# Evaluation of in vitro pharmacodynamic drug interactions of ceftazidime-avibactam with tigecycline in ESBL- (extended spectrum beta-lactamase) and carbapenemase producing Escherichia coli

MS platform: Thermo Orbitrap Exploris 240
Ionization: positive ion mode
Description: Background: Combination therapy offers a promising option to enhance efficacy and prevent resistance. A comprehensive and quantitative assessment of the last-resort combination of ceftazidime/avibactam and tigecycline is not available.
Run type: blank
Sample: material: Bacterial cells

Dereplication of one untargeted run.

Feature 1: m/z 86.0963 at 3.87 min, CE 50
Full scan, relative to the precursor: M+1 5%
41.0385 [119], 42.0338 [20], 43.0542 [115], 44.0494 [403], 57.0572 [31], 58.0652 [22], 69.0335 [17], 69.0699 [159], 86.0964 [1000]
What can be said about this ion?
Ion formula C5H12N+; adduct and structure open. May be an in-source fragment.
Peaks:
86.0964: precursor
69.0699: C5H9+
58.0652: C3H8N+
44.0494: C2H6N+
43.0542: C3H7+
42.0338: C2H4N+
41.0385: C3H5+

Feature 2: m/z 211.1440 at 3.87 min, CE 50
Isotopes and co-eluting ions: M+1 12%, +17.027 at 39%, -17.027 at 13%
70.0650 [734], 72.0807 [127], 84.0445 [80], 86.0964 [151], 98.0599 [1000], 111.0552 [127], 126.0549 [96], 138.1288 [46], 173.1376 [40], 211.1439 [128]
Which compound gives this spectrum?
Ion formula C11H19N2O2+; adduct and structure open. Likely class: Carboxylic acids and derivatives.
Peaks:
211.1439: precursor
126.0549: C6H8NO2+
111.0552: C5H7N2O+
98.0599: C5H8NO+
86.0964: C5H12N+
84.0445: C4H6NO+
72.0807: C4H10N+
70.0650: C4H8N+

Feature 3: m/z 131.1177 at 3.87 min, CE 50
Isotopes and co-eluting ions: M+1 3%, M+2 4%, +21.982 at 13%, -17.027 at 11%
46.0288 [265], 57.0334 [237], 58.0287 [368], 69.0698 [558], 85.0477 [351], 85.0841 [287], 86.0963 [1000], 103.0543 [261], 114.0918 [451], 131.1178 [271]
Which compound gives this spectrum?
C6H15N2O+; most likely C6H14N2O as [M+H]+. No structure assigned. Likely class: Carboxylic acids and derivatives.
Candidates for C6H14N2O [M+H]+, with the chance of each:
N-(5-aminopentyl)formamide, NCCCCCNC=O (0.45)
none of these (0.55)
Peaks:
131.1178: precursor
114.0918: C6H12NO+
86.0963: C5H12N+
69.0698: C5H9+
58.0287: C2H4NO+
57.0334: C3H5O+
46.0288: CH4NO+

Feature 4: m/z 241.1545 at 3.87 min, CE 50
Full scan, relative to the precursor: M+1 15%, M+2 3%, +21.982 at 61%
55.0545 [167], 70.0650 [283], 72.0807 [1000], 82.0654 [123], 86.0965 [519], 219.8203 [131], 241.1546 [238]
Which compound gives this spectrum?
Ion formula C12H21N2O3+; adduct and structure open. Likely class: Carboxylic acids and derivatives.
Peaks:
241.1546: precursor
86.0965: C5H12N+
82.0654: C5H8N+
72.0807: C4H10N+
70.0650: C4H8N+
55.0545: C4H7+

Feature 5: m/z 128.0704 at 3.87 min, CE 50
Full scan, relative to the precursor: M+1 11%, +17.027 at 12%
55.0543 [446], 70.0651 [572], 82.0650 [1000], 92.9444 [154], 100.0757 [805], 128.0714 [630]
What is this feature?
C6H10NO2+; most likely C6H9NO2 as [M+H]+. No structure assigned.
Peaks:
128.0714: precursor
100.0757: C5H10NO+
82.0650: C5H8N+
70.0651: C4H8N+
55.0543: C4H7+

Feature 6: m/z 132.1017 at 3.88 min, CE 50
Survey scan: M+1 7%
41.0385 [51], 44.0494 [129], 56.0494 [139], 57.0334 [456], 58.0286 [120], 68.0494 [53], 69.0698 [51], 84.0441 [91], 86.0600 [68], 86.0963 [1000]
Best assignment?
Ion formula C6H14NO2+; adduct and structure open. Likely class: Carboxylic acids and derivatives.
Peaks:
86.0963: C5H12N+
86.0600: C4H8NO+
84.0441: C4H6NO+
69.0698: C5H9+
68.0494: C4H6N+
58.0286: C2H4NO+
57.0334: C3H5O+
56.0494: C3H6N+
44.0494: C2H6N+
41.0385: C3H5+

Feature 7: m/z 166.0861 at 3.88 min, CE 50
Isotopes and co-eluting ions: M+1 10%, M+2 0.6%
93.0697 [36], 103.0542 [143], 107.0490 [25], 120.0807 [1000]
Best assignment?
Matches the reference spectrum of Phenylalanine. Formula C9H11NO2, ion [M+H]+, structure c1cccc(CC(N)C(=O)O)c1. Belongs to Organic acids and derivatives / Carboxylic acids and derivatives.
Peaks:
120.0807: C8H10N+
107.0490: C7H7O+
103.0542: C8H7+
93.0697: C7H9+

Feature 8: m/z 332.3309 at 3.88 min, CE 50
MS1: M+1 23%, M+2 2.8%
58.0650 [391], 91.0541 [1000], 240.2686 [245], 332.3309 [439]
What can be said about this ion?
[M]+ of C23H42N: Benzyl-dimethyl-tetradecylammonium, CCCCCCCCCCCCCC[N+](C)(C)Cc1ccccc1, or an isomer much like it. Likely class: Benzene and substituted derivatives.
Candidates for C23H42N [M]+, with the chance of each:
Benzyl-dimethyl-tetradecylammonium, CCCCCCCCCCCCCC[N+](C)(C)Cc1ccccc1 (0.97)
none of these (0.03)
Peaks:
332.3309: precursor
240.2686: C16H34N+
91.0541: C7H7+
58.0650: C3H8N+

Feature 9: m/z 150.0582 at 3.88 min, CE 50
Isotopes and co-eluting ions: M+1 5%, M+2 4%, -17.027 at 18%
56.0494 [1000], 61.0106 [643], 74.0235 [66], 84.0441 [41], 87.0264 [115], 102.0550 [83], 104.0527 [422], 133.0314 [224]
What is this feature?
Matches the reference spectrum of Methionine. Formula C5H11NO2S, ion [M+H]+, structure CSCCC(N)C(=O)O. (Organic acids and derivatives / Carboxylic acids and derivatives).
Peaks:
133.0314: C5H9O2S+
104.0527: C4H10NS+
102.0550: C4H8NO2+
87.0264: C4H7S+
84.0441: C4H6NO+
74.0235: C2H4NO2+
61.0106: C2H5S+
56.0494: C3H6N+

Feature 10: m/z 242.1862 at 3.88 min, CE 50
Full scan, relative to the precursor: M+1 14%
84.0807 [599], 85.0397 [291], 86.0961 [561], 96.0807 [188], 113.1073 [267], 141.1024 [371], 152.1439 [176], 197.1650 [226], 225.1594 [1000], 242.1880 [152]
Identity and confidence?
Ion formula C12H24N3O2+; adduct and structure open.
Peaks:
242.1880: precursor
225.1594: C12H21N2O2+
197.1650: C11H21N2O+
152.1439: C10H18N+
141.1024: C7H13N2O+
113.1073: C6H13N2+
96.0807: C6H10N+
86.0961: C5H12N+
85.0397: C3H5N2O+
84.0807: C5H10N+

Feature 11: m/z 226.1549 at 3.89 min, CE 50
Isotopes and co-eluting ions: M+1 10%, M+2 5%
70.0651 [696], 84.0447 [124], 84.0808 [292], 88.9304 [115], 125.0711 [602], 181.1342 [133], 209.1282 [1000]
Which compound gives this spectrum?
Ion formula C11H20N3O2+; adduct and structure open. Likely class: Carboxylic acids and derivatives.
Peaks:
209.1282: C11H17N2O2+
181.1342: C10H17N2O+
125.0711: C6H9N2O+
84.0808: C5H10N+
84.0447: C4H6NO+
70.0651: C4H8N+

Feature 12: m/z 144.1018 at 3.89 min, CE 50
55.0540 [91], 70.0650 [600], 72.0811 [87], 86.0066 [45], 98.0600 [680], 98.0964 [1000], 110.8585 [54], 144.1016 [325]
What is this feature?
Ion formula C7H14NO2+; adduct and structure open.
Peaks:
144.1016: precursor
98.0964: C6H12N+
98.0600: C5H8NO+
72.0811: C4H10N+
70.0650: C4H8N+
55.0540: C4H7+

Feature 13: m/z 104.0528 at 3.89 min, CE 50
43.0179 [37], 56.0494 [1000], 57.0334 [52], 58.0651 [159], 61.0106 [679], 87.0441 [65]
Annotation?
Ion formula C4H10NS+; adduct and structure open. May be an in-source fragment.
Peaks:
61.0106: C2H5S+
58.0651: C3H8N+
56.0494: C3H6N+

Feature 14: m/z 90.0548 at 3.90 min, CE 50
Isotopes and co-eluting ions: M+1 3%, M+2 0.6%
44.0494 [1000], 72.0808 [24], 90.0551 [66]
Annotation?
Ion formula C3H8NO2+; adduct and structure open.
Candidates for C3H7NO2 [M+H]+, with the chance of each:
Alanine, CC(N)C(=O)O (0.26)
Sarcosine, CNCC(=O)O (0.04)
beta-Alanine, NCCC(=O)O (0.04)
none of these (0.66)
Peaks:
90.0551: precursor
44.0494: C2H6N+

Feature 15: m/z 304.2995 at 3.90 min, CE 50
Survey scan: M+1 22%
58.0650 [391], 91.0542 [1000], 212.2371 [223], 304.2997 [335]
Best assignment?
Ion formula C21H38N+; adduct and structure open. Likely class: Benzene and substituted derivatives.
Peaks:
304.2997: precursor
212.2371: C14H30N+
91.0542: C7H7+
58.0650: C3H8N+

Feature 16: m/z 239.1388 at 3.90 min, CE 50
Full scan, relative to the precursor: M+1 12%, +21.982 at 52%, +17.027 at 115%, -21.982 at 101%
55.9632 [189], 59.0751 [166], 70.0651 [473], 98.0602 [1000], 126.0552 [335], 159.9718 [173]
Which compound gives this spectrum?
Ion formula C12H19N2O3+; adduct and structure open.
Candidates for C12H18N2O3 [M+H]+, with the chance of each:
O=C1CCCN1CC(=O)N1CC(O)(C2CC2)C1 (0.13)
none of these (0.87)
Peaks:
126.0552: C6H8NO2+
98.0602: C5H8NO+
70.0651: C4H8N+

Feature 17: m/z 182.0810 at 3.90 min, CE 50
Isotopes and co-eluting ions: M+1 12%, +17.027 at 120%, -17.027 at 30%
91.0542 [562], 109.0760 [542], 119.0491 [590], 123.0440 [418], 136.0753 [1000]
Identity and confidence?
Tyrosine, NC(Cc1ccc(O)cc1)C(=O)O; C9H11NO3, [M+H]+. No standard was run. Likely class: Carboxylic acids and derivatives.
Candidates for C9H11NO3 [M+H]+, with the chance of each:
Tyrosine, NC(Cc1ccc(O)cc1)C(=O)O (0.93)
none of these (0.07)
Peaks:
136.0753: C8H10NO+ tyrosine immonium
123.0440: C7H7O2+
119.0491: C8H7O+
91.0542: C7H7+ benzyl/tropylium

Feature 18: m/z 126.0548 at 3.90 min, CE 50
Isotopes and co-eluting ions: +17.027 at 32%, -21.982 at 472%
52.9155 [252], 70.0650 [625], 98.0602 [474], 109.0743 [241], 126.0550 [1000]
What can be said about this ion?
Ion formula C6H8NO2+; adduct and structure open.
Peaks:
126.0550: precursor
98.0602: C5H8NO+
70.0650: C4H8N+

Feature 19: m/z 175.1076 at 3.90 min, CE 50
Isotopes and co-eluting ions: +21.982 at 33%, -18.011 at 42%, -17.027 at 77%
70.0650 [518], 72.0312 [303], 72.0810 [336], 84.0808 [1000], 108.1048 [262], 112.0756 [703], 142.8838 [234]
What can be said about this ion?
Ion formula C7H15N2O3+; adduct and structure open. Likely class: Carboxylic acids and derivatives.
Candidates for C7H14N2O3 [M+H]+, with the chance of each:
N-epsilon-Formyl-L-lysine, NC(CCCCNC=O)C(=O)O (0.14)
none of these (0.86)
Peaks:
112.0756: C6H10NO+
84.0808: C5H10N+
72.0810: C4H10N+
70.0650: C4H8N+

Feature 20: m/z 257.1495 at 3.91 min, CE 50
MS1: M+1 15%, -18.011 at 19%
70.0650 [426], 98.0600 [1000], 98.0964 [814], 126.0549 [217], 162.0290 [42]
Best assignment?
C12H21N2O4+; most likely C12H20N2O4 as [M+H]+. No structure assigned. Likely class: Carboxylic acids and derivatives.
Peaks:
126.0549: C6H8NO2+
98.0964: C6H12N+
98.0600: C5H8NO+
70.0650: C4H8N+

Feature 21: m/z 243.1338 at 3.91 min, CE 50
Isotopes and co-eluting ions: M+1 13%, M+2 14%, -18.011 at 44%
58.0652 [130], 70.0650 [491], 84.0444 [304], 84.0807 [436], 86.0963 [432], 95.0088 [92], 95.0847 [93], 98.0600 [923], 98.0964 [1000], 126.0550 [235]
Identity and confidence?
Ion formula C11H19N2O4+; adduct and structure open.
Peaks:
126.0550: C6H8NO2+
98.0964: C6H12N+
98.0600: C5H8NO+
95.0847: C7H11+
86.0963: C5H12N+
84.0807: C5H10N+
84.0444: C4H6NO+
70.0650: C4H8N+
58.0652: C3H8N+

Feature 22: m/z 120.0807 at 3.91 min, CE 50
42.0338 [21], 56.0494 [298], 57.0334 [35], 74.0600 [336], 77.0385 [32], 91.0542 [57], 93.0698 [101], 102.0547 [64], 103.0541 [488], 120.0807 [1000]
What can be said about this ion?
Ion formula C8H10N+; adduct and structure open. May be an in-source fragment.
Peaks:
120.0807: precursor
103.0541: C8H7+
93.0698: C7H9+
91.0542: C7H7+
77.0385: C6H5+
56.0494: C3H6N+
42.0338: C2H4N+

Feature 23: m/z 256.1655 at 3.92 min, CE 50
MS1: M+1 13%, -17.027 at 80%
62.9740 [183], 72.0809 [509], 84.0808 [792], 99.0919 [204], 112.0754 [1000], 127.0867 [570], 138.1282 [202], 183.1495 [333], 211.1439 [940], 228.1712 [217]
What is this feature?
Ion formula C12H22N3O3+; adduct and structure open. Likely class: Carboxylic acids and derivatives.
Peaks:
228.1712: C11H22N3O2+
211.1439: C11H19N2O2+
183.1495: C10H19N2O+
138.1282: C9H16N+
127.0867: C6H11N2O+
112.0754: C6H10NO+
99.0919: C5H11N2+
84.0808: C5H10N+
72.0809: C4H10N+

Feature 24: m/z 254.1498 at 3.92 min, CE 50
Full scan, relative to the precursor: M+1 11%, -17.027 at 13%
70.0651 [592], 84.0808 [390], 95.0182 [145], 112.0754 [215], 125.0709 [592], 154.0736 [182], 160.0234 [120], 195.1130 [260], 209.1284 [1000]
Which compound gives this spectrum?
Ion formula C12H20N3O3+; adduct and structure open. Likely class: Carboxylic acids and derivatives.
Peaks:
209.1284: C11H17N2O2+
195.1130: C10H15N2O2+
154.0736: C7H10N2O2+•
125.0709: C6H9N2O+
112.0754: C6H10NO+
84.0808: C5H10N+
70.0651: C4H8N+

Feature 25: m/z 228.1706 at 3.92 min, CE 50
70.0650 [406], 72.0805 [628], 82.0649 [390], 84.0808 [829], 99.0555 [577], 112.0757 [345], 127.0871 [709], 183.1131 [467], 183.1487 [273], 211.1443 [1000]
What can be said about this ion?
Ion formula C11H22N3O2+; adduct and structure open.
Peaks:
211.1443: C11H19N2O2+
183.1487: C10H19N2O+
183.1131: C9H15N2O2+
127.0871: C6H11N2O+
112.0757: C6H10NO+
99.0555: C4H7N2O+
84.0808: C5H10N+
82.0649: C5H8N+
72.0805: C4H10N+
70.0650: C4H8N+

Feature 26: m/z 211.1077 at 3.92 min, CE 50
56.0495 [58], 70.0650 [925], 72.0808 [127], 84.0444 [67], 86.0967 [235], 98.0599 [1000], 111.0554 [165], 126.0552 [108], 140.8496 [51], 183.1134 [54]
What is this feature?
Ion formula C10H15N2O3+; adduct and structure open.
Candidates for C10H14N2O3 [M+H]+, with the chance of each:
Cyclic-Pro-hyp, O=C1C2CC(O)CN2C(=O)C2CCCN12 (0.10)
none of these (0.90)
Peaks:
183.1134: C9H15N2O2+
126.0552: C6H8NO2+
111.0554: C5H7N2O+
98.0599: C5H8NO+
86.0967: C5H12N+
84.0444: C4H6NO+
72.0808: C4H10N+
70.0650: C4H8N+
56.0495: C3H6N+

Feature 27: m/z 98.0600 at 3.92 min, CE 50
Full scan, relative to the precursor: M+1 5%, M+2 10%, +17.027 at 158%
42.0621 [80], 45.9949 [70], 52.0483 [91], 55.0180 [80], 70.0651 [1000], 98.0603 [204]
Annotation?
Ion formula C5H8NO+; adduct and structure open.
Candidates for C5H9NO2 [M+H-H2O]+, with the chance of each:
Proline, O=C(O)C1CCCN1 (0.10)
none of these (0.90)
Peaks:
98.0603: precursor
70.0651: C4H8N+
55.0180: C3H3O+

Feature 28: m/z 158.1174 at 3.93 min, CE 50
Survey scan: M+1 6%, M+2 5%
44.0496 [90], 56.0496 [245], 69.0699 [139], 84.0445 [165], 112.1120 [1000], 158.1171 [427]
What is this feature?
C8H16NO2+; most likely C8H15NO2 as [M+H]+. No structure assigned. Likely class: Carboxylic acids and derivatives.
Peaks:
158.1171: precursor
112.1120: C7H14N+
84.0445: C4H6NO+
69.0699: C5H9+
56.0496: C3H6N+
44.0496: C2H6N+

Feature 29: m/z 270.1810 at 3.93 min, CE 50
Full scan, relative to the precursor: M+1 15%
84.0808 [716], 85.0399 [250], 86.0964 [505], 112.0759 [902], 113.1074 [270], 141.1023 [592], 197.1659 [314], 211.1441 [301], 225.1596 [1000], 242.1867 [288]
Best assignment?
Ion formula C13H24N3O3+; adduct and structure open. Likely class: Carboxylic acids and derivatives.
Peaks:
242.1867: C12H24N3O2+
225.1596: C12H21N2O2+
211.1441: C11H19N2O2+
141.1023: C7H13N2O+
113.1074: C6H13N2+
112.0759: C6H10NO+
86.0964: C5H12N+
85.0399: C3H5N2O+
84.0808: C5H10N+

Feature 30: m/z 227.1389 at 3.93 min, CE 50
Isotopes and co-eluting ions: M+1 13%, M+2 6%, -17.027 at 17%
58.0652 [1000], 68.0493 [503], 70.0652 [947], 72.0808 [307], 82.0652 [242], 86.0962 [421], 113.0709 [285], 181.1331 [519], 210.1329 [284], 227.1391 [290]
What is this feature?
C11H19N2O3+; most likely C11H18N2O3 as [M+H]+. No structure assigned. Likely class: Carboxylic acids and derivatives.
Candidates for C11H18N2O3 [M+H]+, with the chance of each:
cyclo(L-Leu-L-4-Hyp), CC(C)CC1NC(=O)C2CC(O)CN2C1=O (0.12)
CC(C)CC1NC(=O)C2C(O)CCN2C1=O (0.10)
CCC(C)C1NC(=O)C2C(O)CCN2C1=O (0.07)
CCC(C)C1NC(=O)C2CCC(O)N2C1=O (0.04)
Staphyloamide A, CCC(C)C1NC(=O)C2(O)CCCN2C1=O (0.04)
none of these (0.63)
Peaks:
227.1391: precursor
181.1331: C10H17N2O+
113.0709: C5H9N2O+
86.0962: C5H12N+
82.0652: C5H8N+
72.0808: C4H10N+
70.0652: C4H8N+
68.0493: C4H6N+
58.0652: C3H8N+

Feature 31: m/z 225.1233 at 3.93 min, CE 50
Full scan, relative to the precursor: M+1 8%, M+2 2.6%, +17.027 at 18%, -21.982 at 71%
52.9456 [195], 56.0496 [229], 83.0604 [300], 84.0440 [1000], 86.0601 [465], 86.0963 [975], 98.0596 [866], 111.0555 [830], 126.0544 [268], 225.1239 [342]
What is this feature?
Ion formula C11H17N2O3+; adduct and structure open.
Peaks:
225.1239: precursor
126.0544: C6H8NO2+
111.0555: C5H7N2O+
98.0596: C5H8NO+
86.0963: C5H12N+
86.0601: C4H8NO+
84.0440: C4H6NO+
83.0604: C4H7N2+
56.0496: C3H6N+

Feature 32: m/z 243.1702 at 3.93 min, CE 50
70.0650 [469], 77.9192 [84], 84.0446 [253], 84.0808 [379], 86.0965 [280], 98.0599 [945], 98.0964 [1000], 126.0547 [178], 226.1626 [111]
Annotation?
Ion formula C12H23N2O3+; adduct and structure open.
Peaks:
126.0547: C6H8NO2+
98.0964: C6H12N+
98.0599: C5H8NO+
86.0965: C5H12N+
84.0808: C5H10N+
84.0446: C4H6NO+
70.0650: C4H8N+

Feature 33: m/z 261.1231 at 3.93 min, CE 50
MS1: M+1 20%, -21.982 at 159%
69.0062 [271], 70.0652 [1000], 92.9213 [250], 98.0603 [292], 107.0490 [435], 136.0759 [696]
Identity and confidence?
[M+H]+ of C14H16N2O3: cyclo(tyrosyl-prolyl), O=C1NC(Cc2ccc(O)cc2)C(=O)N2CCCC12, or an isomer much like it. Likely class: Carboxylic acids and derivatives.
Candidates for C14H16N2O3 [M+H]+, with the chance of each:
cyclo(tyrosyl-prolyl), O=C1NC(Cc2ccc(O)cc2)C(=O)N2CCCC12 (0.95)
none of these (0.05)
Peaks:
136.0759: C8H10NO+
107.0490: C7H7O+
98.0603: C5H8NO+
70.0652: C4H8N+

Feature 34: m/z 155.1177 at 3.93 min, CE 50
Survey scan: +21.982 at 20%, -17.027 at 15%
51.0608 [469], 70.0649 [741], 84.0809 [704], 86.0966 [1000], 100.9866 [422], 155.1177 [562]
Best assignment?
Ion formula C8H15N2O+; adduct and structure open.
Peaks:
155.1177: precursor
86.0966: C5H12N+
84.0809: C5H10N+
70.0649: C4H8N+

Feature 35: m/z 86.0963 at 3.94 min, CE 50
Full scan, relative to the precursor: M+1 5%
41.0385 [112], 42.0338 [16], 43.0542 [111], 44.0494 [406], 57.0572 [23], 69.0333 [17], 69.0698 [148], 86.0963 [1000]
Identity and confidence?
Ion formula C5H12N+; adduct and structure open. May be an in-source fragment.
Peaks:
86.0963: precursor
69.0698: C5H9+
44.0494: C2H6N+
43.0542: C3H7+
42.0338: C2H4N+
41.0385: C3H5+

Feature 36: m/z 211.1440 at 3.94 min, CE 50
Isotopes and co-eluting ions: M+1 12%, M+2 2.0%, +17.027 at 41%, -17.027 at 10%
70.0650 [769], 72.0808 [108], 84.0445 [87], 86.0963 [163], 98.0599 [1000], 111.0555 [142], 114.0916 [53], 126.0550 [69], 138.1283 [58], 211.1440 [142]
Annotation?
Ion formula C11H19N2O2+; adduct and structure open. Likely class: Carboxylic acids and derivatives.
Peaks:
211.1440: precursor
138.1283: C9H16N+
126.0550: C6H8NO2+
114.0916: C6H12NO+
111.0555: C5H7N2O+
98.0599: C5H8NO+
86.0963: C5H12N+
84.0445: C4H6NO+
72.0808: C4H10N+
70.0650: C4H8N+

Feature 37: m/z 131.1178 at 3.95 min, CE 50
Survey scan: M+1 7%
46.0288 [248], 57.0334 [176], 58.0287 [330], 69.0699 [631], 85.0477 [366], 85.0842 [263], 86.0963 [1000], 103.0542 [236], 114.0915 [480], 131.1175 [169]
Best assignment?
C6H15N2O+; most likely C6H14N2O as [M+H]+. No structure assigned. Likely class: Carboxylic acids and derivatives.
Candidates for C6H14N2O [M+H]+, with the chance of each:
N-(5-aminopentyl)formamide, NCCCCCNC=O (0.45)
none of these (0.55)
Peaks:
131.1175: precursor
114.0915: C6H12NO+
86.0963: C5H12N+
69.0699: C5H9+
58.0287: C2H4NO+
57.0334: C3H5O+
46.0288: CH4NO+

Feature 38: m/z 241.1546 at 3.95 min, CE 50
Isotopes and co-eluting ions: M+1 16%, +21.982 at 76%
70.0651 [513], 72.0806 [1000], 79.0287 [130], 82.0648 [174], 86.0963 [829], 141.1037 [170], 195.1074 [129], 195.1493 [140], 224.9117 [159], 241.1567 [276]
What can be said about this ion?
Ion formula C12H21N2O3+; adduct and structure open. Likely class: Carboxylic acids and derivatives.
Peaks:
241.1567: precursor
195.1493: C11H19N2O+
86.0963: C5H12N+
82.0648: C5H8N+
79.0287: C4H3N2+
72.0806: C4H10N+
70.0651: C4H8N+
